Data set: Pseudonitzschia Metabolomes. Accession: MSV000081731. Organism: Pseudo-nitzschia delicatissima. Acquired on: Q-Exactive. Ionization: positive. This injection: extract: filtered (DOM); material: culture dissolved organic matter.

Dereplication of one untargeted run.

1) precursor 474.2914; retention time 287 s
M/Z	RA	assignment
103.039	999	C4H7O3+
89.060	760	C4H9O2+
87.044	712	C4H7O2+
133.086	657	C6H13O3+
341.181	219	C14H29O9+ (C6H15NO2 lost)
117.055	176	C5H9O3+
177.113	157	C8H17O4+
131.070	129	C6H11O3+
457.268	112
147.065	100	C6H11O4+
235.118	86	C10H19O6+
175.097	80	C8H15O4+
103.076	71	C5H11O2+
447.347	63
207.124	62	C9H19O5+
101.060	60	C5H9O2+
121.086	55	C5H13O3+
399.223	52	C17H35O10+ (C3H9NO lost)
313.184	52
295.176	46	C13H27O7+ (C7H17NO4 lost)
191.092	46	C8H15O5+
163.097	45	C7H15O4+
Annotation?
Ion C20H44NO11+, likely [M+NH4]+ of C20H40O11; structure open.
Candidates for C20H40O11 [M+NH4]+, with the chance of each: 19% CCOC(=O)COCCOCCOCCOCCOCCOCCOCCOCCO (in silico); 81% none of these

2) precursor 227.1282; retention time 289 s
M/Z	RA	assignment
227.128	999	C12H19O4+ precursor
135.081	911	C9H11O+ (C3H8O3 lost)
103.039	671	C4H7O3+ (C8H12O lost)
107.086	619	C8H11+ (C4H8O4 lost)
153.091	539	C9H13O2+ (C3H6O2 lost)
79.055	478	C6H7+ (C6H12O4 lost)
93.070	326	C7H9+ (C5H10O4 lost)
125.096	293	C8H13O+ (C4H6O3 lost)
111.081	249	C7H11O+ (C5H8O3 lost)
209.117	172	C12H17O3+ (H2O lost)
117.070	134	C9H9+ (C3H10O4 lost)
123.081	128	C8H11O+ (C4H8O3 lost)
81.070	128	C6H9+ (C6H10O4 lost)
149.096	120	C10H13O+ (C2H6O3 lost)
121.101	114	C9H13+ (C3H6O4 lost)
109.101	100	C8H13+ (C4H6O4 lost)
91.054	98	C7H7+ (C5H12O4 lost)
163.112	95	C11H15O+ (CH2O2 + H2O lost)
109.065	95	C7H9O+ (C5H10O3 lost)
167.107	83	C10H15O2+ (C2H4O2 lost)
167.070	73	C9H11O3+ (C3H8O lost)
181.122	72	C11H17O2+ (CH2O2 lost)
What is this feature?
Composition C12H19O4+; not identified further.

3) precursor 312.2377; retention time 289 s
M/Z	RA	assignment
103.076	999	C5H11O2+
295.212	534	C14H31O6+ (NH3 lost)
117.091	402	C6H13O2+ (C8H21NO4 lost)
161.118	332	C8H17O3+ (C6H17NO3 lost)
175.133	118
219.160	83	C11H23O4+ (C3H11NO2 lost)
179.128	80	C8H19O4+ (C6H15NO2 lost)
237.170	78	C11H25O5+ (C3H9NO lost)
101.060	72	C5H9O2+
280.139	52
87.081	32
115.076	30
121.086	25
99.081	24
Identity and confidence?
Ion C14H34NO6+, likely [M+NH4]+ of C14H30O6; structure open. Likely class: Organooxygen compounds.
Candidates for C14H30O6 [M+NH4]+, with the chance of each: 10% OCCCOCCCOCCCOCCOCCCO (in silico); 3% OCCCOCCCOCCCOCCCOCCO (in silico); 87% none of these

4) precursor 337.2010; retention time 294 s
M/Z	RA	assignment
119.086	999	C9H11+
91.054	537	C7H7+
81.070	505	C6H9+
245.153	450	C16H21O2+ (C3H8O3 lost)
93.070	444	C7H9+
245.093	428
79.054	408	C6H7+
161.096	367	C11H13O+ (C8H16O4 lost)
199.148	351	C15H19+ (C4H10O5 lost)
105.070	340	C8H9+
337.204	322	C19H29O5+ precursor
131.086	312	C10H11+
143.086	294	C11H11+ (C8H18O5 lost)
157.102	291	C12H13+ (C7H16O5 lost)
319.191	270	C19H27O4+ (H2O lost)
117.070	256	C9H9+
107.086	248	C8H11+
227.144	242	C16H19O+ (C3H10O4 lost)
109.065	222	C7H9O+
145.102	205	C11H13+ (C8H16O5 lost)
185.133	200	C14H17+ (C5H12O5 lost)
95.086	188	C7H11+
Which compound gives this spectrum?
Composition C19H29O5+; not identified further.

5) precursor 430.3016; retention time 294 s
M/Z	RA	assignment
89.060	999	C4H9O2+
133.086	833	C6H13O3+
239.149	408	C10H23O6+ (C9H21NO3 lost)
117.091	344	C6H13O2+
177.113	158	C8H17O4+
413.275	155	C19H41O9+ (NH3 lost)
103.075	152	C5H11O2+
297.191	147	C13H29O7+ (C6H15NO2 lost)
147.102	123	C7H15O3+
175.133	111	C9H19O3+
355.234	97	C16H35O8+ (C3H9NO lost)
87.044	80	C4H7O2+
191.129	65	C9H19O4+
151.097	41	C6H15O4+
395.134	40
195.123	39
205.143	37
349.128	31
331.152	23
101.060	20
Identity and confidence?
Ion C19H44NO9+, likely [M+NH4]+ of C19H40O9; structure open. Likely class: Organooxygen compounds.
